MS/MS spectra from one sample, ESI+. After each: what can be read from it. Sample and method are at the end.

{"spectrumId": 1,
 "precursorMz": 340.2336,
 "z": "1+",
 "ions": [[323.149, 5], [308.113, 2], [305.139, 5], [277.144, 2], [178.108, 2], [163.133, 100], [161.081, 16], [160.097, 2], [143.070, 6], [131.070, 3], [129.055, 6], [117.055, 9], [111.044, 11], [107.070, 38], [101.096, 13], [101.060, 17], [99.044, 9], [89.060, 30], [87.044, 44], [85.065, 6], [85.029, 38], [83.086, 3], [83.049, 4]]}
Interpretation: C15H34NO7+; most likely C15H30O7 as [M+NH4]+. No structure assigned. Confidence 0.99. Eluted at 5.6 min.
Assigned peaks: 83.049 = C5H7O+; 85.029 = C4H5O2+; 85.065 = C5H9O+; 87.044 = C4H7O2+; 89.060 = C4H9O2+; 99.044 = C5H7O2+; 101.060 = C5H9O2+; 101.096 = C6H13O+; 107.070 = C4H11O3+; 111.044 = C6H7O2+; 117.055 = C5H9O3+; 129.055 = C6H9O3+; 143.070 = C7H11O3+; 161.081 = C7H13O4+; 163.133 = C8H19O3+

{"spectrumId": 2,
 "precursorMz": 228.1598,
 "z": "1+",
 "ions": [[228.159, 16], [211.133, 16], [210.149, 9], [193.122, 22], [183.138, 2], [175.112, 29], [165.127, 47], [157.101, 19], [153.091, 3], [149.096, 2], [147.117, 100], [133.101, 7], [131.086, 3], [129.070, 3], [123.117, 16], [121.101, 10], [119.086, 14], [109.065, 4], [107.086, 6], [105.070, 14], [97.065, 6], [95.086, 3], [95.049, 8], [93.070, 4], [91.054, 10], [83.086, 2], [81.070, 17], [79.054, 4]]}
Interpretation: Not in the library, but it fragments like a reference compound (NC(CCCCCC(=O)O)CCCCC(=O)O) offset by -18.0106 = -H2O. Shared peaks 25, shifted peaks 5. Ion formula C12H22NO3+. Suggests water lost: an anhydro form, or an in-source dehydration ion of the same compound. The formula is firmer than the structure. Eluted at 5.6 min.
Assigned peaks: 79.054 = C6H7+; 81.070 = C6H9+; 83.086 = C6H11+; 91.054 = C7H7+; 93.070 = C7H9+; 95.049 = C6H7O+; 95.086 = C7H11+; 97.065 = C6H9O+; 105.070 = C8H9+; 107.086 = C8H11+; 109.065 = C7H9O+; 119.086 = C9H11+; 121.101 = C9H13+; 123.117 = C9H15+; 129.070 = C10H9+ loss of C2H13NO3; 131.086 = C10H11+ loss of C2H11NO3; 133.101 = C10H13+ loss of C2H9NO3; 147.117 = C11H15+ loss of CH7NO3; 149.096 = C10H13O+ loss of C2H9NO2; 157.101 = C12H13+ loss of H9NO3; 165.127 = C11H17O+ loss of CH5NO2; 175.112 = C12H15O+ loss of 2 H2O + NH3; 193.122 = C12H17O2+ loss of H2O + NH3; 211.133 = C12H19O3+ loss of NH3; 228.159 = precursor

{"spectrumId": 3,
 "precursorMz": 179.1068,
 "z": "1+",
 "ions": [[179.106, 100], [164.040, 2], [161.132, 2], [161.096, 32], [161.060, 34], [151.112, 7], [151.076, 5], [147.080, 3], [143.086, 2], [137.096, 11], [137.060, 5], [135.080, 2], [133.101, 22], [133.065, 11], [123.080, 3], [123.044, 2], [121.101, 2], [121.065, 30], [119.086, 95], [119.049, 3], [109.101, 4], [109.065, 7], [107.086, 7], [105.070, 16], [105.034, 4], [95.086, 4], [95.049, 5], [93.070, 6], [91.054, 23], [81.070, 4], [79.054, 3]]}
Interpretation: The ion is C11H15O2+. Confidence 1.00. Eluted at 5.5 min.
Assigned peaks: 81.070 = C6H9+ loss of C5H6O2; 91.054 = C7H7+ loss of C4H8O2; 93.070 = C7H9+ loss of C4H6O2; 95.049 = C6H7O+ loss of C5H8O; 95.086 = C7H11+ loss of C4H4O2; 105.034 = C7H5O+ loss of C4H10O; 105.070 = C8H9+ loss of C3H6O2; 107.086 = C8H11+ loss of C3H4O2; 109.065 = C7H9O+ loss of C4H6O; 109.101 = C8H13+ loss of C3H2O2; 119.086 = C9H11+ loss of C2H4O2; 121.065 = C8H9O+ loss of C3H6O; 133.065 = C9H9O+ loss of C2H6O; 133.101 = C10H13+ loss of CH2O2; 137.060 = C8H9O2+ loss of C3H6; 137.096 = C9H13O+ loss of C2H2O; 151.076 = C9H11O2+ loss of C2H4; 151.112 = C10H15O+ loss of CO; 161.096 = C11H13O+ loss of H2O; 179.106 = precursor

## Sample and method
Source given for the study: environmental samples
Mass spectrometer: Q Exactive
Preparation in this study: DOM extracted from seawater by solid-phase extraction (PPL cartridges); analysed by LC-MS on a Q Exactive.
Setting: coral reef
Method: Q Exactive LC-MS
Extract: solid-phase extraction (PPL)
Material: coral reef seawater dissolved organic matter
Dataset: DOM - Curacao Coral Reef
Tags: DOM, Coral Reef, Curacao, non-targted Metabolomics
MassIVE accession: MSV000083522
